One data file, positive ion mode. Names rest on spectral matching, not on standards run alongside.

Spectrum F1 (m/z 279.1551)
HIGH [> 30 %]: 70.066 [C4H8N+]	84.081 [C5H10N+ (loss of C6H13NO6)]	128.071 [C6H10NO2+ (loss of C5H13NO4)]	130.086 [C6H12NO2+ (loss of C5H11NO4)]	225.124 [C11H17N2O3+ (loss of 3 H2O)]
MID [10–30 %]: 81.034 [C5H5O+ (loss of C6H18N2O5)]	84.044 [C4H6NO+ (loss of C7H17NO5)]	133.032	262.128 [C11H20NO6+ (loss of NH3)]	279.158 [C11H23N2O6+ (precursor)]
LOW [≤ 10 %]: 56.050 [C3H6N+]	82.066 [C5H8N+ (loss of C6H15NO6)]	88.040 [C3H6NO2+ (loss of C8H17NO4)]	96.045 [C5H6NO+ (loss of C6H17NO5)]	98.061 [C5H8NO+ (loss of C6H15NO5)]	100.076 [C5H10NO+ (loss of C6H13NO5)]	101.060 [C5H9O2+ (loss of C6H14N2O4)]	104.053	142.087 [C7H12NO2+ (loss of C4H11NO4)]	147.113 [C6H15N2O2+ (loss of C5H8O4)]	150.059	164.108 [C10H14NO+ (loss of CH9NO5)]	180.102 [C10H14NO2+ (loss of CH9NO4)]	188.071	208.098	232.083	243.136	261.088
Ion C11H23N2O6+, likely [M+H]+ of C11H22N2O6; structure open. Likely class: Carboxylic acids and derivatives. Estimated probability 0.95. It comes off at 0.4 min.
Structure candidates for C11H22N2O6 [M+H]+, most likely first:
- NC(CCCCNCC(=O)C(O)C(O)CO)C(=O)O 0.40
- NC(CCCCNCC1(O)OCC(O)C1O)C(=O)O 0.23
- not listed 0.37

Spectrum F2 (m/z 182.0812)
HIGH [> 30 %]: 123.044 [C7H7O2+ (loss of C2H5NO)]	136.076 [C8H10NO+ (loss of CH2O2)]	182.080 [C9H12NO3+ (precursor)]
MID [10–30 %]: 87.044	96.044	119.049 [C8H7O+ (loss of CH5NO2)]	147.044 [C9H7O2+ (loss of H2O + NH3)]	165.055 [C9H9O3+ (loss of NH3)]	165.103
LOW [≤ 10 %]: 56.965	83.060	95.049 [C6H7O+ (loss of C3H5NO2)]	101.875	113.964	122.060	137.070	139.087	154.073	154.086	158.973	161.910	163.086	164.070	177.956
Formula C9H11NO3, ion [M+H]+. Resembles Tyrosine (NC(Cc1ccc(O)cc1)C(=O)O) but not peak for peak; possibly an isomer. Belongs to Carboxylic acids and derivatives. It comes off at 0.5 min.

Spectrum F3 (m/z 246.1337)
HIGH [> 30 %]: 86.096 [C5H12N+ (loss of C6H8O5)]	200.128 [C10H18NO3+ (loss of CH2O2)]	228.123 [C11H18NO4+ (loss of H2O)]	246.135 [C11H20NO5+ (precursor)]
MID [10–30 %]: 72.081 [C4H10N+ (loss of C7H10O5)]	131.058	182.118 [C10H16NO2+ (loss of CH2O2 + H2O)]
LOW [≤ 10 %]: 70.065 [C4H8N+ (loss of C7H12O5)]	84.081 [C5H10N+ (loss of C6H10O5)]	87.032	98.096 [C6H12N+ (loss of C5H8O5)]	100.076 [C5H10NO+ (loss of C6H10O4)]	118.086 [C5H12NO2+ (loss of C6H8O3)]	121.065 [C8H9O+ (loss of C3H11NO4)]	161.795
Ion formula C11H20NO5+; adduct and structure open. Likely class: Carboxylic acids and derivatives. Estimated probability 1.00. It comes off at 0.6 min.

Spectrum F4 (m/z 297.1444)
HIGH [> 30 %]: 192.102 [C11H14NO2+ (loss of C3H7NO3)]	297.144 [C14H21N2O5+ (precursor)]
MID [10–30 %]: 210.113 [C11H16NO3+ (loss of C3H5NO2)]
LOW [≤ 10 %]: 84.081 [C5H10N+]	85.980	192.029	255.133	262.072
Ion C14H21N2O5+, likely [M+H]+ of C14H20N2O5; structure open. Likely class: Carboxylic acids and derivatives. Estimated probability 0.93. It comes off at 0.7 min.
Structure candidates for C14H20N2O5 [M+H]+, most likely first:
- CC(=O)NC(CCCCn1cc(O)c(=O)cc1C)C(=O)O (in silico) 0.05
- CC(=O)NC(CCCCNCC(=O)c1ccco1)C(=O)O (in silico) 0.05
- not listed 0.90

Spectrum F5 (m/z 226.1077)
HIGH [> 30 %]: 126.055 [C6H8NO2+ (loss of C5H8O2)]	226.107 [C11H16NO4+ (precursor)]
MID [10–30 %]: 55.055 [C4H7+ (loss of C7H9NO4)]	101.060 [C5H9O2+ (loss of C6H7NO2)]
LOW [≤ 10 %]: 82.065 [C5H8N+ (loss of C6H8O4)]	83.049 [C5H7O+ (loss of C6H9NO3)]	127.039 [C6H7O3+ (loss of C5H9NO)]	208.097 [C11H14NO3+ (loss of H2O)]
Ion C11H16NO4+, likely [M+H]+ of C11H15NO4; structure open. Estimated probability 0.95. It comes off at 0.8 min.
Structure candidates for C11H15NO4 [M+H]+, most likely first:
- 5-(3-hydroxy-2-methyl-4-oxo-1-pyridinyl)pentanoic acid, Cc1c(O)c(=O)ccn1CCCCC(=O)O 0.17
- Cc1cc(O)cc(=O)n1CCCCC(=O)O (in silico) 0.06
- not listed 0.77

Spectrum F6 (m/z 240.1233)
HIGH [> 30 %]: 140.071 [C7H10NO2+ (loss of C5H8O2)]	240.123 [C12H18NO4+ (precursor)]
MID [10–30 %]: 101.060 [C5H9O2+ (loss of C7H9NO2)]
LOW [≤ 10 %]: 55.055 [C4H7+ (loss of C8H11NO4)]	58.055	67.003 [H3O4+ (loss of C12H15N)]	125.047
Ion formula C12H18NO4+; adduct and structure open. Estimated probability 0.99. It comes off at 1.0 min.
Structure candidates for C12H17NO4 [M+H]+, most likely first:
- CCc1c(O)c(=O)ccn1CCCCC(=O)O (in silico) 0.17
- not listed 0.83

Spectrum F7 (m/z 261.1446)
HIGH [> 30 %]: 86.097 [C5H12N+ (loss of C6H9NO5)]	132.102 [C6H14NO2+ (loss of C5H7NO3)]
MID [10–30 %]: 84.045 [C4H6NO+ (loss of C7H15NO4)]	130.050 [C5H8NO3+ (loss of C6H13NO2)]	198.112 [C10H16NO3+ (loss of CH5NO2)]
LOW [≤ 10 %]: 244.118 [C11H18NO5+ (loss of NH3)]	261.145 [C11H21N2O5+ (precursor)]
gamma-Glutamylleucine, C11H20N2O5, [M+H]+, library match (level 2). SMILES CC(C)CC(NC(=O)CCC(N)C(=O)O)C(=O)O Stereochemistry is not determined. Compound class: Organic acids and derivatives / Carboxylic acids and derivatives. It comes off at 1.0 min.

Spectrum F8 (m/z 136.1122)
HIGH [> 30 %]: 136.112 [C9H14N+ (precursor)]
LOW [≤ 10 %]: 56.965	76.933	91.054 [C7H7+ (loss of C2H7N)]	107.049	109.064	121.089 [C8H11N+•]
Ion formula C9H14N+; adduct and structure open. Estimated probability 1.00. It comes off at 1.3 min.

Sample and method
Source: Rattus norvegicus
Instrument: Q Exactive
This injection: setting: site MI; extract: 50% MeOH; method: C18 reverse phase, positive mode, Q Exactive; material: cecum
Project: CMI - SEED - Cecum Metabolomics
Accession: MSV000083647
